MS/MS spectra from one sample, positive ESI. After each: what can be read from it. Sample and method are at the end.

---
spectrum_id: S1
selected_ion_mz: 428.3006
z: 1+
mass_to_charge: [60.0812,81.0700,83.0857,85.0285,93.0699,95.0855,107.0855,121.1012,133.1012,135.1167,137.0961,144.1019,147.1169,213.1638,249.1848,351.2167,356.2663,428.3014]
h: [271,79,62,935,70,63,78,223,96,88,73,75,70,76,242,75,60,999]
assignment: ["C3H10N+","C6H9+","C6H11+","C4H5O2+","C7H9+","C7H11+","C8H11+",null,null,"C10H15+","C9H13O+","C7H14NO2+","C11H15+","C16H21+","C16H25O2+","C20H31O5+ (C3H11NO lost)",null,"precursor"]
Lipid: CAR 16:2;O2 (C23H41NO6, [M+H]+). The places of the oxygens and of any double bond are not determined. Retention 242 s.

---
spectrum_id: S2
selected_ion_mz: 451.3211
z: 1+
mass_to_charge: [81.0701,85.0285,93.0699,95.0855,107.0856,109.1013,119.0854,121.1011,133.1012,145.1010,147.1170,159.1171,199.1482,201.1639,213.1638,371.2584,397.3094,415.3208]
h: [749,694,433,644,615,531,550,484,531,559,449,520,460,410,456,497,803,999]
Unassigned. Retention 246 s.

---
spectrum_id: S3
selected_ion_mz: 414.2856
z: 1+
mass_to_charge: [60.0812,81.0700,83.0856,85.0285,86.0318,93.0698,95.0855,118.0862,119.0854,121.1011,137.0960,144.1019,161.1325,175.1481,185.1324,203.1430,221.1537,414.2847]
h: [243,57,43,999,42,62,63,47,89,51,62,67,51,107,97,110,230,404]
assignment: ["C3H10N+","C6H9+","C6H11+","C4H5O2+",null,"C7H9+","C7H11+","C5H12NO2+","C9H11+",null,"C9H13O+","C7H14NO2+","C12H17+","C13H19+","C14H17+","C14H19O+","C14H21O2+","precursor"]
Level 3: CAR 15:2;O2 | C22H39NO6 | [M+H]+. Retention 246 s.

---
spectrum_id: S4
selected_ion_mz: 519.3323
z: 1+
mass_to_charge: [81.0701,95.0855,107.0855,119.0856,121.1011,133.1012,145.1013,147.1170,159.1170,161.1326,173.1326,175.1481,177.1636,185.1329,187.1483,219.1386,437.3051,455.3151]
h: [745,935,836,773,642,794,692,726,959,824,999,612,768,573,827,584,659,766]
assignment: [null,"C7H11+","C8H11+","C9H11+",null,null,"C11H13+","C11H15+","C12H15+","C12H17+","C13H17+","C13H19+",null,"C14H17+","C14H19+","C14H19O2+","C29H41O3+ (CH6O4 lost)","C29H43O4+ (CH2O2 + H2O lost)"]
Level 3: related to the [M+H]+ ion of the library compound, CC1CCC2(C(=O)O)CCC3(C)C(=CCC4C5(C)C(O)C(O)C(O)C(C)(C)C5CCC43C)C2C1(C)O, with +O -H2 (+13.9793 Da). Likely C30H46O7, observed as [M+H]+. The link is tentative. Retention 253 s.

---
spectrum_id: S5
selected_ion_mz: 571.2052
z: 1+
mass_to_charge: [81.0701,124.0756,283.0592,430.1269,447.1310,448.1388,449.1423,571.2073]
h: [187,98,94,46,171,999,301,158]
Not annotated. Retention 254 s.

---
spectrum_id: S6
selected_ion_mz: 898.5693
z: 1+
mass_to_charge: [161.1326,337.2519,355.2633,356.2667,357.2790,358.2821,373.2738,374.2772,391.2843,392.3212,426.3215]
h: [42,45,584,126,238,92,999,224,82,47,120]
No annotation. Retention 255 s.

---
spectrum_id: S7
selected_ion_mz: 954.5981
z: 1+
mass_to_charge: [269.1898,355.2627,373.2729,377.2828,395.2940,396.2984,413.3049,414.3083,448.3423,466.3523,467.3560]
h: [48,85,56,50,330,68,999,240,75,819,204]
Not annotated. Retention 258 s.

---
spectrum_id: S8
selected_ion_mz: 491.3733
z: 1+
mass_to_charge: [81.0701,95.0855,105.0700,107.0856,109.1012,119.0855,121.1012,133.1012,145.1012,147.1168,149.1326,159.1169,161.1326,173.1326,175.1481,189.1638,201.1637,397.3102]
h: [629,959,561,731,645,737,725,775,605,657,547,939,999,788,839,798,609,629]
assignment: ["C6H9+","C7H11+","C8H9+","C8H11+","C8H13+","C9H11+",null,null,"C11H13+","C11H15+","C11H17+","C12H15+","C12H17+","C13H17+","C13H19+","C14H21+","C15H21+","C27H41O2+ (C3H10O3 lost)"]
Ion formula C30H51O5+; adduct and structure open. Retention 261 s.

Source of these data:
Sample origin: Mus musculus
MS platform: Q Exactive
Study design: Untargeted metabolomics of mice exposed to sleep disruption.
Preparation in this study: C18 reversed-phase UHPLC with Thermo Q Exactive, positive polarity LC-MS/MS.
Strain: C57BL/6N
Treatment: sleep disruption (group not specified)
Method: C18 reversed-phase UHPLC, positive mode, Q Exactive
Data set: ONR MouseStudy
